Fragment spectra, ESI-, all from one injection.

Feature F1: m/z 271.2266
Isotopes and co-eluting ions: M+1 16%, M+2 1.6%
127.1121 / 1 C8H15O-
225.2214 / 5 C15H29O- (CH2O2 lost)
253.2157 / 1 C16H29O2- (H2O lost)
269.2108 / 1
271.2265 / 100 C16H31O3- precursor
Call: Composition C16H31O3-; not identified further. Class: Fatty Acyls. Retention 278 s. Energy setting: 30.

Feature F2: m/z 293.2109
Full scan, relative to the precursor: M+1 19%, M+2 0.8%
59.0136 / 1 C2H3O2-
113.0968 / 2 C7H13O-
121.1020 / 1 C9H13-
125.0965 / 1 C8H13O-
141.1280 / 1 C9H17O-
149.0963 / 1 C10H13O-
171.1018 / 1 C9H15O3-
179.1076 / 1 C11H15O2-
183.1383 / 2 C11H19O2-
185.1175 / 4 C10H17O3-
195.1382 / 1 C12H19O2- (C6H10O lost)
197.1179 / 1 C11H17O3- (C7H12 lost)
223.1328 / 1 C13H19O3- (C5H10 lost)
235.1696 / 1 C15H23O2- (C3H6O lost)
249.2216 / 2 C17H29O- (CO2 lost)
275.2003 / 4 C18H27O2- (H2O lost)
293.2108 / 100 C18H29O3- precursor
Call: Composition C18H29O3-; not identified further. Class: Fatty Acyls. Retention 279 s. Energy setting: 30.

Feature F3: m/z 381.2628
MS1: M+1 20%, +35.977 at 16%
153.1278 / 2
165.1280 / 4
181.1226 / 50 C11H17O2-
182.1262 / 3
197.1175 / 7 C11H17O3-
199.1331 / 100 C11H19O3-
200.1366 / 6
277.1805 / 3
279.1943 / 2
295.1901 / 7 C17H27O4- (C5H10O lost)
363.2527 / 7 C22H35O4- (H2O lost)
381.2586 / 3 C22H37O5- precursor
Call: Composition C22H37O5-; not identified further. Retention 279 s. Energy setting: 30.

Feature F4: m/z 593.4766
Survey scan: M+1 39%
73.9169 / 5
85.0294 / 8 C4H5O2-
100.9020 / 6
152.9950 / 6
192.8543 / 6
197.1180 / 5 C11H17O3-
271.2256 / 7
283.2622 / 6 C18H35O2-
295.2259 / 30 C18H31O3-
297.2426 / 100 C18H33O3-
298.2456 / 20
309.2063 / 6 C18H29O4-
397.0500 / 5
549.2770 / 6
593.4788 / 21 C36H65O6- precursor
Call: Composition C36H65O6-; not identified further. Class: Fatty Acyls. Retention 280 s. Energy setting: 30.

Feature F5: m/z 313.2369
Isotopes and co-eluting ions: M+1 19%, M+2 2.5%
75.0084 / 1 C2H3O3-
139.1124 / 1 C9H15O-
155.1072 / 3 C9H15O2-
167.1436 / 1 C11H19O-
171.1384 / 1 C10H19O2-
265.2167 / 2 C17H29O2- (CH4O2 lost)
267.2317 / 6 C17H31O2- (CH2O2 lost)
268.2354 / 1
295.2296 / 1
313.2370 / 100 C18H33O4- precursor
Call: Composition C18H33O4-; not identified further. Class: Fatty Acyls. Retention 281 s. Energy setting: 30.

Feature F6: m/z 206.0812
58.0296 / 34 C2H4NO-
70.0295 / 16 C3H4NO-
91.0549 / 34 C7H7-
147.0446 / 27 C9H7O2- (C2H5NO lost)
164.0710 / 100 C9H10NO2- (C2H2O lost)
165.0744 / 7
206.0815 / 46 C11H12NO3- precursor
Call: Level 2: N-acetylphenylalanine | C11H13NO3 | [M-H]- | CC(=O)NC(Cc1ccccc1)C(=O)O. (Organic acids and derivatives > Carboxylic acids and derivatives). Retention 282 s. Energy setting: 30.

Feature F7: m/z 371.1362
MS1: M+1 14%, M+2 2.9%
96.9597 / 8 HO4S-
241.0007 / 1 C6H9O8S-
371.1361 / 100 C14H27O9S- precursor
Call: Ion C14H27O9S-, likely [M-H]- of C14H28O9S; structure open. Retention 283 s. Energy setting: 30.

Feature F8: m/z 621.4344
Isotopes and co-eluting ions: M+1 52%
171.1020 / 9 C9H15O3-
185.1175 / 6 C10H17O3-
197.1173 / 6 C11H17O3-
211.1329 / 9 C12H19O3-
251.1644 / 9 C15H23O3-
291.1956 / 10 C18H27O3-
293.2113 / 9 C18H29O3-
297.2423 / 10 C18H33O3-
309.2058 / 18 C18H29O4-
311.2214 / 36 C18H31O4-
327.2163 / 19 C18H31O5-
328.2196 / 6
329.2320 / 10 C18H33O5-
486.2041 / 5
501.2283 / 11
545.2172 / 7
603.4204 / 7
621.4335 / 100 C36H61O8- precursor
Call: Best ion formula, uncertain: C36H61O8-. This ion alone may not settle the call. Retention 283 s. Energy setting: 30.

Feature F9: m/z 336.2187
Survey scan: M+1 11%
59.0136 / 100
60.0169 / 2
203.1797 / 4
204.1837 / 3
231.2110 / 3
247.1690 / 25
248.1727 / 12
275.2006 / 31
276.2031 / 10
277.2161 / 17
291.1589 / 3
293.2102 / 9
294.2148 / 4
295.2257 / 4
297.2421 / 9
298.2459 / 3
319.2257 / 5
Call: Unassigned. Retention 283 s. Energy setting: 30.

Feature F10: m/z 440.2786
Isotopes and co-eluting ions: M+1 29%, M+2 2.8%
58.0296 / 8 C2H4NO-
72.0089 / 2
91.0549 / 23 C7H7-
92.0583 / 3
116.9280 / 7
147.0446 / 23 C9H7O2-
148.0479 / 4
160.8923 / 5
164.0710 / 100 C9H10NO2-
165.0551 / 7 C9H9O3-
165.0744 / 17
231.2107 / 2
338.2474 / 2
422.2690 / 6 C27H36NO3- (H2O lost)
423.2715 / 5
440.2788 / 98 C27H38NO4- precursor
Call: Ion C27H38NO4-, likely [M-H]- of C27H39NO4; structure open. Class: Carboxylic acids and derivatives. Retention 284 s. Energy setting: 30.

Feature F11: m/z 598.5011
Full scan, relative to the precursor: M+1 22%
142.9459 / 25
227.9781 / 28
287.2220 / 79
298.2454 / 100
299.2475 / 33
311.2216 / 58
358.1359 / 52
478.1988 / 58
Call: Not annotated. Retention 284 s. Energy setting: 30.

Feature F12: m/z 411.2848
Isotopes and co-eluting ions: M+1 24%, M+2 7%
70.0296 / 15 C3H4NO-
78.9587 / 4
88.0401 / 7 C3H6NO2-
96.0087 / 64 C4H2NO2-
96.9596 / 4
113.0349 / 4 C4H5N2O2-
114.0192 / 31 C4H4NO3-
115.0032 / 3 C4H3O4-
130.0868 / 17 C6H12NO2-
131.0457 / 21 C4H7N2O3-
131.0903 / 10
132.0918 / 4
166.1229 / 9 C10H16NO-
184.1334 / 21 C10H18NO2-
279.2319 / 7 C18H31O2-
296.2598 / 15
393.2746 / 13 C22H37N2O4- (H2O lost)
411.2845 / 100 C22H39N2O5- precursor
Call: Ion C22H39N2O5-, likely [M-H]- of C22H40N2O5; structure open. Class: Carboxylic acids and derivatives. Retention 284 s. Energy setting: 30.

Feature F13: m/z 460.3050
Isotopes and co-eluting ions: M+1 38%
59.0136 / 2
72.9928 / 3 C2HO3-
74.0245 / 4 C2H4NO2-
119.0497 / 5 C8H7O-
163.0394 / 4 C9H7O3-
164.0710 / 4 C9H10NO2-
164.8950 / 2
166.1229 / 2
180.0659 / 49 C9H10NO3-
181.0691 / 3
184.1336 / 3 C10H18NO2-
297.2421 / 2
304.1903 / 5 C18H26NO3-
354.2638 / 6 C20H36NO4-
414.2999 / 1
416.3156 / 14 C26H42NO3- (CO2 lost)
417.3184 / 3
460.3046 / 100 C27H42NO5- precursor
Call: Ion C27H42NO5-, likely [M-H]- of C27H43NO5; structure open. Class: Carboxylic acids and derivatives. Retention 284 s. Energy setting: 30.

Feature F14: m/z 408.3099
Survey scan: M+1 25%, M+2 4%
130.0868 / 69 C6H12NO2-
131.0904 / 2
226.2164 / 2
254.2115 / 7 C15H28NO2-
408.3100 / 100 C24H42NO4- precursor
Call: Ion C24H42NO4-, likely [M-H]- of C24H43NO4; structure open. Class: Carboxylic acids and derivatives. Retention 285 s. Energy setting: 30.

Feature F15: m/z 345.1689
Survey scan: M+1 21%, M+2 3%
135.0447 / 4 C8H7O2-
162.0678 / 1
180.0423 / 1
283.1689 / 2 C19H23O2- (CH2O3 lost)
285.0034 / 1
301.1797 / 13 C19H25O3- (CO2 lost)
302.1829 / 2
327.1589 / 17 C20H23O4- (H2O lost)
328.1618 / 2
345.1691 / 100 C20H25O5- precursor
Call: Ion C20H25O5-, likely [M-H]- of C20H26O5; structure open. Retention 285 s. Energy setting: 30.

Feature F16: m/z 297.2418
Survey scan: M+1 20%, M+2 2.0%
171.1025 / 1 C9H15O3-
185.1175 / 10 C10H17O3-
186.1208 / 1
279.2320 / 3 C18H31O2- (H2O lost)
297.2421 / 100 C18H33O3- precursor
Call: Composition C18H33O3-; not identified further. Class: Fatty Acyls. Retention 286 s. Energy setting: 30.

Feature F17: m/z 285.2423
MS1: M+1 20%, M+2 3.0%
127.1125 / 1 C8H15O-
141.1282 / 1 C9H17O-
239.2370 / 1 C16H31O- (CH2O2 lost)
267.2317 / 2 C17H31O2- (H2O lost)
283.2263 / 1
285.2420 / 100 C17H33O3- precursor
Call: Composition C17H33O3-; not identified further. Class: Fatty Acyls. Retention 286 s. Energy setting: 30.

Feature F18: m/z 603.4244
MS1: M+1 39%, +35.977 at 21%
67.0485 / 5
171.1019 / 6 C9H15O3-
183.1381 / 4 C11H19O2-
211.1331 / 4 C12H19O3-
235.1693 / 14 C15H23O2-
251.1643 / 7 C15H23O3-
275.2003 / 24 C18H27O2-
291.1953 / 21 C18H27O3-
292.1980 / 3
293.2110 / 39 C18H29O3-
294.2148 / 4
309.2058 / 41 C18H29O4-
310.2096 / 5
311.2206 / 3 C18H31O4-
327.2163 / 11 C18H31O5-
529.2223 / 6
585.4148 / 10 C36H57O6- (H2O lost)
603.4236 / 100 C36H59O7- precursor
Call: Composition C36H59O7-; not identified further. Retention 286 s. Energy setting: 30.

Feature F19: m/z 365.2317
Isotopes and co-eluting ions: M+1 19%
71.0135 / 8 C3H3O2-
87.0085 / 3
89.0240 / 72 C3H5O3-
153.0187 / 4
231.2118 / 2
235.1693 / 41 C15H23O2-
236.1726 / 4
275.2003 / 66 C18H27O2- (C3H6O3 lost)
276.2036 / 7
293.2109 / 100 C18H29O3- (C3H4O2 lost)
294.2144 / 12
347.2584 / 8
365.2306 / 8 C21H33O5- precursor
Call: Composition C21H33O5-; not identified further. Class: Fatty Acyls. Retention 287 s. Energy setting: 30.

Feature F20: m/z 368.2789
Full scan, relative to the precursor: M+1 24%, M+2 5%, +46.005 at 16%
85.0292 / 2
87.0085 / 3
88.0400 / 99 C3H6NO2-
89.0240 / 72 C3H5O3-
96.9596 / 4
223.0451 / 2
295.2209 / 2
297.2411 / 6
368.2790 / 100 C21H38NO4- precursor
Call: Ion C21H38NO4-, likely [M-H]- of C21H39NO4; structure open. Retention 287 s. Energy setting: 30.

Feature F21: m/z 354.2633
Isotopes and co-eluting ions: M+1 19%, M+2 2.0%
74.0244 / 100 C2H4NO2-
170.1542 / 3
198.1491 / 8 C11H20NO2-
212.1643 / 2
354.2632 / 100 C20H36NO4- precursor
Call: Composition C20H36NO4-; not identified further. Class: Carboxylic acids and derivatives. Retention 287 s. Energy setting: 30.

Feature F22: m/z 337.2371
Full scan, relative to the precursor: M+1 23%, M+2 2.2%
59.0136 / 100 C2H3O2-
185.1175 / 5 C10H17O3-
277.2161 / 76 C18H29O2- (C2H4O2 lost)
278.2195 / 9
295.2266 / 18 C18H31O3- (C2H2O lost)
296.2295 / 3
337.2375 / 6 C20H33O4- precursor
Call: Composition C20H33O4-; not identified further. Retention 287 s. Energy setting: 30.

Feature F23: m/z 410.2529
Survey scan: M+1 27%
71.0136 / 16 C3H3O2-
78.9587 / 13
88.0400 / 45 C3H6NO2-
96.0088 / 12 C4H2NO2-
114.0193 / 8 C4H4NO3-
115.0032 / 22 C4H3O4-
115.0760 / 8 C6H11O2-
116.0712 / 7 C5H10NO2-
130.0868 / 73 C6H12NO2-
131.0905 / 26
152.9953 / 18
184.1335 / 38 C10H18NO2-
185.1177 / 9 C10H17O3-
277.2154 / 9 C18H29O2-
279.2319 / 8 C18H31O2-
295.2264 / 31 C18H31O3-
366.2630 / 27 C21H36NO4- (CO2 lost)
410.2537 / 100 C22H36NO6- precursor
Call: Ion C22H36NO6-, likely [M-H]- of C22H37NO6; structure open. Retention 288 s. Energy setting: 30.

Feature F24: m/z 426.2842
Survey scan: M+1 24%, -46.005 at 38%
59.0136 / 2
61.9881 / 2
84.0452 / 4 C4H6NO-
102.0556 / 23 C4H8NO2-
128.0348 / 46 C5H6NO3-
130.0865 / 3 C6H12NO2-
146.0454 / 9 C5H8NO4-
226.1801 / 3 C13H24NO2-
235.1692 / 2
275.2006 / 2
279.2315 / 2
293.2109 / 3 C18H29O3-
297.2422 / 58 C18H33O3-
298.2458 / 6
382.2945 / 20 C22H40NO4- (CO2 lost)
383.2973 / 3
408.2741 / 10 C23H38NO5- (H2O lost)
426.2838 / 100 C23H40NO6- precursor
Call: Composition C23H40NO6-; not identified further. Class: Carboxylic acids and derivatives. Retention 288 s. Energy setting: 30.

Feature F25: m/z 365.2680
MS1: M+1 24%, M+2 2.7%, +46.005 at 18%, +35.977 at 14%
71.0135 / 1 C3H3O2-
89.0240 / 11 C3H5O3-
153.0189 / 1 C7H5O4-
165.1278 / 1 C11H17O-
171.1014 / 1
199.1330 / 8 C11H19O3-
200.1363 / 1
210.9906 / 1
235.1693 / 4 C15H23O2-
275.2004 / 9 C18H27O2- (C4H10O2 lost)
276.2038 / 1
279.1953 / 6 C17H27O3- (C5H10O lost)
280.1975 / 1
293.2109 / 19 C18H29O3- (C4H8O lost)
294.2142 / 2
347.2576 / 7 C22H35O3- (H2O lost)
348.2614 / 1
365.2681 / 100 C22H37O4- precursor
Call: Ion C22H37O4-, likely [M-H]- of C22H38O4; structure open. Retention 288 s. Energy setting: 30.

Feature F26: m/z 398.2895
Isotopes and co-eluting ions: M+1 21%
59.0137 / 3
74.0244 / 79 C2H4NO2-
102.0556 / 3
116.0712 / 25 C5H10NO2-
117.0747 / 8
118.0505 / 3
170.1547 / 2
198.1490 / 7 C11H20NO2-
297.2421 / 3
336.2944 / 3
354.2633 / 100 C20H36NO4- (C2H4O lost)
355.2667 / 13
362.2684 / 13 C22H36NO3- (2 H2O lost)
363.2719 / 2
398.2874 / 39 C22H40NO5- precursor
Call: Ion C22H40NO5-, likely [M-H]- of C22H41NO5; structure open. Class: Carboxylic acids and derivatives. Retention 289 s. Energy setting: 30.

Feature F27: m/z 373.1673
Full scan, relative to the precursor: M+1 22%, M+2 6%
59.0137 / 5 C2H3O2-
63.9622 / 34
79.9571 / 61
80.9649 / 37 HO3S-
85.0293 / 4 C4H5O2-
96.9597 / 12 HO4S-
149.0270 / 5 C5H9O3S-
223.1693 / 25 C14H23O2-
235.1699 / 19 C15H23O2-
251.1638 / 7 C15H23O3-
255.2322 / 3
275.2006 / 27 C18H27O2- (H2O4S lost)
285.1156 / 3 C14H21O4S- (C4H8O2 lost)
291.1955 / 9 C18H27O3- (H2O3S lost)
293.2111 / 30 C18H29O3- (SO3 lost)
303.1267 / 6 C14H23O5S- (C4H6O lost)
355.1569 / 9 C18H27O5S- (H2O lost)
373.1685 / 100 C18H29O6S- precursor
Call: Ion C18H29O6S-, likely [M-H]- of C18H30O6S; structure open. Retention 289 s. Energy setting: 30.

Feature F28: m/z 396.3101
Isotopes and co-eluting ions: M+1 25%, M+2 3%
96.9597 / 3
116.0712 / 58 C5H10NO2-
117.0748 / 2
212.2013 / 2
240.1960 / 6 C14H26NO2-
350.3045 / 2
352.3218 / 2
396.3102 / 100 C23H42NO4- precursor
Call: Ion C23H42NO4-, likely [M-H]- of C23H43NO4; structure open. Class: Carboxylic acids and derivatives. Retention 290 s. Energy setting: 30.

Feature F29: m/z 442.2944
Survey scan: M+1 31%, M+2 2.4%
91.0550 / 6 C7H7-
145.0289 / 3
147.0446 / 15 C9H7O2-
156.1389 / 2
164.0710 / 69 C9H10NO2-
165.0551 / 3 C9H9O3-
165.0743 / 4
184.1335 / 18 C10H18NO2-
288.1960 / 8 C18H26NO2-
442.2946 / 100 C27H40NO4- precursor
Call: Ion C27H40NO4-, likely [M-H]- of C27H41NO4; structure open. Class: Carboxylic acids and derivatives. Retention 290 s. Energy setting: 30.

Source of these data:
Source: Medicago sativa (alfalfa silage)
Acquired on: Thermo Orbitrap Exploris 120
Sample metadata: material: alfalfa silage; treatment: Lactiplantibacillus plantarum BX62 inoculation; method: negative mode; chromatography: Reversed phase; Phenomenex Kinetex HILIC (50 x 2.1 mm, 2.6 μm); factor: BX62 inoculation; sample source: BX62 Silage
Dataset: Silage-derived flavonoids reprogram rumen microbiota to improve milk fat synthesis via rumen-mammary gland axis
